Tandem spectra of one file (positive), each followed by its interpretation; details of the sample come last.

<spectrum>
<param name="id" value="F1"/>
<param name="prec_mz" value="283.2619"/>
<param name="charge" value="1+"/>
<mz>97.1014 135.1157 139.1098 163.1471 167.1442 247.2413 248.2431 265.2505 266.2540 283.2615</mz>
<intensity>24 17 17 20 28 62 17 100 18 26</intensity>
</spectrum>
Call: The ion is C18H35O2+. Confidence 1.00. Observed at 6.5 min.
Peak formulas, by exact mass: 97.1014: C7H13+; 135.1157: C10H15+; 167.1442: C11H19O+; 247.2413: C18H31+ (loss of 2 H2O); 265.2505: C18H33O+ (loss of H2O); 283.2615: C18H35O2+ (precursor)

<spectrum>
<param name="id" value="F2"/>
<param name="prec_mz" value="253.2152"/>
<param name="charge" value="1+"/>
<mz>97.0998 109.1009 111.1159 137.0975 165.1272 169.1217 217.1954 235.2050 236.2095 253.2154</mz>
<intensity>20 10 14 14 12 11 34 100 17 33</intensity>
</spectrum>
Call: The ion is C16H29O2+. Confidence 0.99. Observed at 6.8 min.
Peak formulas, by exact mass: 97.0998: C7H13+; 109.1009: C8H13+; 111.1159: C8H15+; 165.1272: C11H17O+ (loss of C5H12O); 169.1217: C10H17O2+ (loss of C6H12); 217.1954: C16H25+ (loss of 2 H2O); 235.2050: C16H27O+ (loss of H2O); 253.2154: C16H29O2+ (precursor)

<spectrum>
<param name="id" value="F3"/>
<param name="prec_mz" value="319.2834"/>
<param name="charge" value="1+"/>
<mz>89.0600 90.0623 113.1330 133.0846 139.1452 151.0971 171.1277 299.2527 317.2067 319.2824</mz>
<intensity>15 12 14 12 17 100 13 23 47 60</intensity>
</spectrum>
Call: C18H39O4+; most likely C18H38O4 as [M+H]+. No structure assigned. Class: Organooxygen compounds. Confidence 0.92. Observed at 6.7 min.
Peak formulas, by exact mass: 113.1330: C8H17+; 151.0971: C6H15O4+; 319.2824: C18H39O4+ (precursor)
Structure candidates for C18H38O4 [M+H]+, most likely first: Triethylene Glycol Monododecyl Ether, CCCCCCCCCCCCOCCOCCOCCO, p=0.30; 2-[2-(2-dodecan-2-yloxyethoxy)ethoxy]ethanol, CCCCCCCCCCC(C)OCCOCCOCCO, p=0.03; none of these, p=0.67

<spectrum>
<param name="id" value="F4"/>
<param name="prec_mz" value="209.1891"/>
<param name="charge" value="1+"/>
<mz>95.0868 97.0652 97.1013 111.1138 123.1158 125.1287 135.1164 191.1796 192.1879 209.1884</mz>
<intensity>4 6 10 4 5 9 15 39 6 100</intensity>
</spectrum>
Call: The ion is C14H25O+. Confidence 1.00. Observed at 6.6 min.
Peak formulas, by exact mass: 97.0652: C6H9O+; 97.1013: C7H13+; 123.1158: C9H15+ (loss of C5H10O); 135.1164: C10H15+ (loss of C4H10O); 191.1796: C14H23+ (loss of H2O); 209.1884: C14H25O+ (precursor)

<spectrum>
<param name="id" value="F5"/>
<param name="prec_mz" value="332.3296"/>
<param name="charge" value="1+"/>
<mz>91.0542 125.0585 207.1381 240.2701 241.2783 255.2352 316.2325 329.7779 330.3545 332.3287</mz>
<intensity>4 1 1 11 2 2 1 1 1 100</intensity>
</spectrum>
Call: Benzyl-dimethyl-tetradecylammonium, CCCCCCCCCCCCCC[N+](C)(C)Cc1ccccc1 or a close isomer (C23H42N, [M]+). Class: Benzene and substituted derivatives. Confidence 1.00. Observed at 6.5 min.
Peak formulas, by exact mass: 91.0542: C7H7+; 240.2701: C16H34N+ (loss of C7H8); 332.3287: C23H42N+ (precursor)
Structure candidates, most likely first: Benzyl-dimethyl-tetradecylammonium, CCCCCCCCCCCCCC[N+](C)(C)Cc1ccccc1 as [M]+, p=0.43; N-benzyl-14-methylpentadecan-1-amine, CC(C)CCCCCCCCCCCCCNCc1ccccc1 as [M+H]+, p=0.04; N-benzylhexadecan-1-amine, CCCCCCCCCCCCCCCCNCc1ccccc1 as [M+H]+, p=0.03; none of these, p=0.50

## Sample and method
Species: Homo sapiens
Mass spectrometer: maXis
Preparation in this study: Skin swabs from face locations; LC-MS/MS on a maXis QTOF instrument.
Treatment: no cleanser (washout, water only)
Time: end of washout, week 4
Material: facial skin swab
Title: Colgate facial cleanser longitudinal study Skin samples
